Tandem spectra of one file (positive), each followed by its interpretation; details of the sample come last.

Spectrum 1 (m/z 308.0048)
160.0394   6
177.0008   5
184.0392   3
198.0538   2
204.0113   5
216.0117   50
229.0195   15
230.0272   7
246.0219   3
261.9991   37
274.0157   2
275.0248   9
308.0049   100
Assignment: Ion C13H10NO4S2+, likely [M+H]+ of C13H9NO4S2; structure open. Retention time: 4.5 min.

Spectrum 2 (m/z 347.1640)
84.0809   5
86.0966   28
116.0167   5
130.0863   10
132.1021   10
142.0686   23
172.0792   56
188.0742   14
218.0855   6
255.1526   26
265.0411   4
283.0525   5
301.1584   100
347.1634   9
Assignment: Main product ions: 301.1584 C14H25N2O3S+, 172.0792 C8H14NOS+. Ion C15H27N2O5S+, likely [M+H]+ of C15H26N2O5S; structure open. Retention time: 4.2 min.

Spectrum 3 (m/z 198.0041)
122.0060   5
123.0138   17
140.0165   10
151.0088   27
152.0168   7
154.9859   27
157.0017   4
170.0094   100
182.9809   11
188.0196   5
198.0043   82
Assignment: The ion is C8H8NOS2+. Retention time: 4.6 min.

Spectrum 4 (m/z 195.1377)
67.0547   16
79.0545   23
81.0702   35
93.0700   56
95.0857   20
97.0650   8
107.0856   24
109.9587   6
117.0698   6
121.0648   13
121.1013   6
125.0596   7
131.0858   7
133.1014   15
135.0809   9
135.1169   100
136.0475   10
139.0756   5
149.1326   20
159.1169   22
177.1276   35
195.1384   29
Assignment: The ion is C12H19O2+. Retention time: 4.5 min.

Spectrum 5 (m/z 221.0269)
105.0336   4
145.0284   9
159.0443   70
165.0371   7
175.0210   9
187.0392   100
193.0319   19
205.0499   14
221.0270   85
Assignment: Ion formula probably C11H9O3S+. Retention time: 4.1 min.

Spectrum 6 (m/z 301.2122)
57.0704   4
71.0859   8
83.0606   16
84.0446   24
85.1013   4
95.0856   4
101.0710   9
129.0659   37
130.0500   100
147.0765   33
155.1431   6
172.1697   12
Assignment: [M+H]+ of Gln-C10:0 (C15H28N2O4); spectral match. C(N)(=O)CCC(NC(=O)CCCCCCCCC)C(=O)O Stereochemistry is not determined. Retention time: 4.5 min.

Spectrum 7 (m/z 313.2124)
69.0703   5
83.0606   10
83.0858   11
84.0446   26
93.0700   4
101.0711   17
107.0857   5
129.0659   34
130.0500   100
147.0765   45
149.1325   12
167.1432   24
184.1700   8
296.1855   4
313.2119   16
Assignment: The ion is C16H29N2O4+. Class: Carboxylic acids and derivatives. Retention time: 4.6 min.

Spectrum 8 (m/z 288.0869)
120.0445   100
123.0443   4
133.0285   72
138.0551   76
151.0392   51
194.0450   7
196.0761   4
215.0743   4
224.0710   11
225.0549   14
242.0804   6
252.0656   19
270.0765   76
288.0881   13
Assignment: Ion C15H14NO5+, likely [M+H]+ of C15H13NO5; structure open. Retention time: 4.1 min.

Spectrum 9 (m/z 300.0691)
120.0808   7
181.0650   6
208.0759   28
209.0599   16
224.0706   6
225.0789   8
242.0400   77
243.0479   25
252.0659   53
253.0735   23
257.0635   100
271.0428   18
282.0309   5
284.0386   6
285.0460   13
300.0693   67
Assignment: Fragment formulas: 257.0635 C15H13O2S+, 252.0659 C15H10NO3+. The ion is C16H14NO3S+. Retention time: 4.1 min.

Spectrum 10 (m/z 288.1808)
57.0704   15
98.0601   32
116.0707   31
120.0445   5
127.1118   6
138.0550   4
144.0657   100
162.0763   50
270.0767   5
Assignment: Ion C14H26NO5+, likely [M+H]+ of C14H25NO5; structure open. Class: Carboxylic acids and derivatives. Retention time: 4.1 min.
Chance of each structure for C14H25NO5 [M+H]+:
aminoadipic-acid-C8:0, CCCCCCCC(=O)NC(CCCC(=O)O)C(=O)O (in silico) 0.11
other 0.89

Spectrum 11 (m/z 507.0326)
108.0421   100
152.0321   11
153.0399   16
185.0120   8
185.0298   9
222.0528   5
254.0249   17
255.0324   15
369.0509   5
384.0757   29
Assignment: Not annotated. Retention time: 4.3 min.

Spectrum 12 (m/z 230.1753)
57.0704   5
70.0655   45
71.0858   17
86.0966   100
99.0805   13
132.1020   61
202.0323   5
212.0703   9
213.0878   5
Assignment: Peaks explained: 132.1020 C6H14NO2+, 99.0805 C6H11O+, 86.0966 C5H12N+, 71.0858 C5H11+, 70.0655 C4H8N+, 57.0704 C4H9+. Ion C12H24NO3+, likely [M+H]+ of C12H23NO3; structure open. Retention time: 4.4 min.

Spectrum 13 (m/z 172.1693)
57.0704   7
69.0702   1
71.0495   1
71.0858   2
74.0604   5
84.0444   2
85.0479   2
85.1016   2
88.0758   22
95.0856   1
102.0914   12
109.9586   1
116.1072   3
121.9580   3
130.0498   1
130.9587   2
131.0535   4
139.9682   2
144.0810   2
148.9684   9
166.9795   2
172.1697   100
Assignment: Ion C10H22NO+, likely [M+H]+ of C10H21NO; structure open. Retention time: 4.5 min.
Chance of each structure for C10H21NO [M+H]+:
Decanamide, CCCCCCCCCC(N)=O 0.56
other 0.44

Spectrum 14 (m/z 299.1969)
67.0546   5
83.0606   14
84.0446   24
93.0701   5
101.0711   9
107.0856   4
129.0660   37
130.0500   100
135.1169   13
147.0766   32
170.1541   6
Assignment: The ion is C15H27N2O4+. Class: Carboxylic acids and derivatives. Retention time: 4.2 min.

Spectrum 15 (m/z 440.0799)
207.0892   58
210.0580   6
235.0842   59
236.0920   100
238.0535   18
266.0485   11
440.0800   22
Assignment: Main product ions: 266.0485 C12H12NO4S+, 238.0535 C11H12NO3S+, 210.0580 C10H12NO2S+. Formula only (level 4): C22H17NO7S, [M+H]+. Retention time: 4.5 min.

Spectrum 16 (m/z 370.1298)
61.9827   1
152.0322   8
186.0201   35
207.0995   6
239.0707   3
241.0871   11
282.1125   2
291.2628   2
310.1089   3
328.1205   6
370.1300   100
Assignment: Fragment formulas: 310.1089 C13H21NNaO4S+, 241.0871 C10H18NaO3S+, 239.0707 C10H16NaO3S+, 207.0995 C10H16NaO3+, 186.0201 C5H9NNaO3S+, 152.0322 C5H7NNaO3+. Ion C15H25NNaO6S+, likely [M+Na]+ of C15H25NO6S; structure open. Class: Carboxylic acids and derivatives. Retention time: 4.2 min.

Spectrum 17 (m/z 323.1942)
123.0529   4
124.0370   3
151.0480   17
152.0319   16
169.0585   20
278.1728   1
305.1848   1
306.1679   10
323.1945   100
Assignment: Ion C15H28N2NaO4+, likely [M+Na]+ of C15H28N2O4; structure open. Class: Carboxylic acids and derivatives. Retention time: 4.5 min.
Chance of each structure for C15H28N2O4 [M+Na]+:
Gln-C10:0, CCCCCCCCCC(=O)NC(CCC(N)=O)C(=O)O 0.30
other 0.70

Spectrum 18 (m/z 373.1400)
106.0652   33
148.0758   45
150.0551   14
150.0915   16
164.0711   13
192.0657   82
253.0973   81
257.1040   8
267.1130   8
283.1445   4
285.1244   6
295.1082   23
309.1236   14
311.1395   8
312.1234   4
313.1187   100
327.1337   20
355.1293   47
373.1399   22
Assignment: Ion formula probably C19H21N2O6+. Retention time: 4.2 min.

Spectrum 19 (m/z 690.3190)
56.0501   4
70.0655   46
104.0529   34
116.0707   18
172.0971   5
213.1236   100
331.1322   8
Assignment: Fragment formulas: 213.1236 C10H17N2O3+, 172.0971 C8H14NO3+, 116.0707 C5H10NO2+, 104.0529 C4H10NS+, 70.0655 C4H8N+, 56.0501 C3H6N+. The ion is C33H48N5O9S+. Class: Polypeptides. Retention time: 4.0 min.

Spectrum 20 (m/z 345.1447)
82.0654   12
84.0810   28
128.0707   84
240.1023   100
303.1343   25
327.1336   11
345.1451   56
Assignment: The ion is C18H21N2O5+. Retention time: 4.1 min.

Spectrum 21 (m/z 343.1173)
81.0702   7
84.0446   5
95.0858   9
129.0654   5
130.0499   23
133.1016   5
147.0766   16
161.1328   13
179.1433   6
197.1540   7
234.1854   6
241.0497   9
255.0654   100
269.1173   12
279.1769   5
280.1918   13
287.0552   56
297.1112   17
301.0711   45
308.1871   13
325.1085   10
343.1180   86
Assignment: The ion is C19H19O6+. Retention time: 4.6 min.

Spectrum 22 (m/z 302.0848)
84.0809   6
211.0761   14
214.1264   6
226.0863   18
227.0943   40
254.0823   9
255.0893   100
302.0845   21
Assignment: Formula C16H15NO3S ([M+H]+), rings plus double bonds: 10. No structure assigned. Retention time: 4.3 min.

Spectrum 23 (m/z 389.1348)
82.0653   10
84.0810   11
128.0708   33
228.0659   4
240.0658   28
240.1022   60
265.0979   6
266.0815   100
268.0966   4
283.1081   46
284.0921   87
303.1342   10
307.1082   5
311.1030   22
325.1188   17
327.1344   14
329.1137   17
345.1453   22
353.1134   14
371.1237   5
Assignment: Ion formula probably C19H21N2O7+. Retention time: 4.2 min.

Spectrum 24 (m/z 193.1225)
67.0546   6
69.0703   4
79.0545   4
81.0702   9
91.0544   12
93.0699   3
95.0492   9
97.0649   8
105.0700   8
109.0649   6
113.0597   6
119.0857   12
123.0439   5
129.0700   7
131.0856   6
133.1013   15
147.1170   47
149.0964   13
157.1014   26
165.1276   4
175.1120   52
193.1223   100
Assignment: The ion is C12H17O2+. Retention time: 4.2 min.

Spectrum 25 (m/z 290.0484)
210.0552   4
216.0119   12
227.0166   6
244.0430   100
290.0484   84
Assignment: Ion C14H12NO4S+, likely [M+H]+ of C14H11NO4S; structure open. Retention time: 4.3 min.

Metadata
Source given for the study: Bacteria
MS platform: Q Exactive
Study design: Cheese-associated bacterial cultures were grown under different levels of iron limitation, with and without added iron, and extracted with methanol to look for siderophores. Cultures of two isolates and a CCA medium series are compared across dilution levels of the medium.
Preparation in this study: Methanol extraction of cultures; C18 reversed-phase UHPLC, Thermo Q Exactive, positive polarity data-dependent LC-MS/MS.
Sample metadata: strain: JB182; treatment: iron added
Data set: Cheese culture extracts 20190516
